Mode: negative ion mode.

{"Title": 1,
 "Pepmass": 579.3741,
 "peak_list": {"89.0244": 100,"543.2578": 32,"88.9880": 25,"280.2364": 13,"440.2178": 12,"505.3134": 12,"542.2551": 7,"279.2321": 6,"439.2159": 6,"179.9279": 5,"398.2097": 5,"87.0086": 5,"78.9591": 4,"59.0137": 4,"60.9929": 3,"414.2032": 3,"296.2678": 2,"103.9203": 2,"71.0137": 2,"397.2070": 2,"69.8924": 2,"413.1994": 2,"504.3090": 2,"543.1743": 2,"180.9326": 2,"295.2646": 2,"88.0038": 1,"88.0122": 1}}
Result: Unassigned. Collision energy 27.5.

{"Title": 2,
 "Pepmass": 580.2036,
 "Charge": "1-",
 "peak_list": {"327.1235": [100, "C19H19O5-"],"195.0663": [53, "C10H11O4-"],"165.0556": [45, "C9H9O3-"],"375.1445": [40, "C20H23O7-"],"193.0505": [26, "C10H9O4-"],"149.0244": [25, "C8H5O3-"],"150.0323": [25, "C8H6O3-•"],"312.0998": [16, "C18H16O5-•"],"179.0713": [15, "C10H11O3-"],"134.0374": [15, "C8H6O2-•"],"61.9883": 12,"164.0480": [11, "C9H8O3-•"],"165.0192": [10, "C8H5O4-"],"225.0771": [9, "C11H13O5-"],"178.0272": 7,"180.0429": 7,"69.0938": 6,"59.0137": [5, "C2H3O2-"],"371.1120": 5,"69.0980": 5,"149.0603": [5, "C9H9O2-"],"146.0367": 5,"137.0244": [4, "C7H5O3-"],"424.2322": 4,"419.1343": 4,"121.0297": 3,"191.0558": 3,"328.1281": 3}}
Result: Precursor ion composition C27H34NO13-; no structure assigned. Collision energy 27.5.

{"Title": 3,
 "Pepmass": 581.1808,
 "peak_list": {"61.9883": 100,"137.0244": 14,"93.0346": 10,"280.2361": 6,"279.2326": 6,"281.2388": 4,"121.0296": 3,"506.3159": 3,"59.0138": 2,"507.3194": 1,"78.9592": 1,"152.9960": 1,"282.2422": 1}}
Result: No confident match or formula. Collision energy 27.5.

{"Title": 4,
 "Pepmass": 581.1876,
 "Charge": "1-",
 "peak_list": {"371.1134": [100, "C20H19O7-"],"401.1237": [51, "C21H21O8- loss of C6H12O6"],"299.0922": [18, "C17H15O5-"],"341.1029": [16, "C19H17O6-"],"167.0350": [15, "C8H7O4-"],"329.1033": [14, "C18H17O6-"],"125.0245": [14, "C6H5O3-"],"257.0824": [13, "C15H13O4-"],"461.1451": [12, "C23H25O10- loss of C4H8O4"],"491.1560": 12,"311.0929": [11, "C18H15O5-"],"239.0556": [10, "C11H11O6-"],"473.1457": [10, "C24H25O10- loss of C3H8O4"],"581.1885": [10, "C27H33O14- (precursor)"],"197.0454": [8, "C9H9O5-"],"173.0605": [7, "C11H9O2-"],"257.1178": 7,"137.0245": [7, "C7H5O3-"],"61.9883": 7,"59.0138": 6,"81.0345": [6, "C5H5O-"],"443.1331": 5,"383.1141": [5, "C21H19O7- loss of C6H14O7"],"123.0451": [5, "C7H7O2-"],"95.0502": [5, "C6H7O-"],"113.0245": [4, "C5H5O3-"],"213.0926": [4, "C14H13O2-"],"97.0295": [4, "C5H5O2-"]}}
Result: C27H34O14, [M-H]-: 1-[2,4,6-Trihydroxy-3,5-bis(beta-D-glucopyranosyl)phenyl]-3-phenyl-1-propanone or an isomer (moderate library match). O=C(CCc1ccccc1)c1c(O)c(C2OC(CO)C(O)C(O)C2O)c(O)c(C2OC(CO)C(O)C(O)C2O)c1O. (Phenylpropanoids and polyketides / Linear 1,3-diarylpropanoids). Collision energy 27.5.

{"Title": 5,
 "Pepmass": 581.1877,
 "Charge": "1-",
 "peak_list": {"341.1028": [100, "C19H17O6-"],"371.1133": [76, "C20H19O7-"],"401.1240": [24, "C21H21O8- loss of C6H12O6"],"209.0454": [22, "C10H9O5-"],"461.1453": [21, "C23H25O10- loss of C4H8O4"],"299.0924": [20, "C17H15O5-"],"167.0349": [19, "C8H7O4-"],"581.1868": [15, "C27H33O14- (precursor)"],"311.0926": [11, "C18H15O5-"],"173.0607": [11, "C11H9O2-"],"125.0245": [10, "C6H5O3-"],"257.0824": [10, "C15H13O4-"],"443.1345": [10, "C23H23O9- loss of C4H10O5"],"239.0552": 10,"123.0452": [9, "C7H7O2-"],"81.0345": [8, "C5H5O-"],"329.1030": [7, "C18H17O6-"],"473.1452": [7, "C24H25O10- loss of C3H8O4"],"213.0923": [6, "C14H13O2-"],"137.0245": [6, "C7H5O3-"],"83.0138": [5, "C4H3O2-"],"139.0401": [5, "C7H7O3-"],"353.1024": [5, "C20H17O6-"],"95.0503": [5, "C6H7O-"],"197.0452": [5, "C9H9O5-"],"97.0295": [5, "C5H5O2-"],"383.1132": [4, "C21H19O7- loss of C6H14O7"],"179.0349": [4, "C9H7O4-"]}}
Result: [M-H]-, C27H34O14, O=C(CCc1ccccc1)c1c(O)c(C2OC(CO)C(O)C(O)C2O)c(O)c(C2OC(CO)C(O)C(O)C2O)c1O, 1-[2,4,6-Trihydroxy-3,5-bis(beta-D-glucopyranosyl)phenyl]-3-phenyl-1-propanone [level 2]. (Phenylpropanoids and polyketides / Linear 1,3-diarylpropanoids). Collision energy 27.5.

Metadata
Organism listed for the study: Stemona japonica
Instrument: Q Exactive
Data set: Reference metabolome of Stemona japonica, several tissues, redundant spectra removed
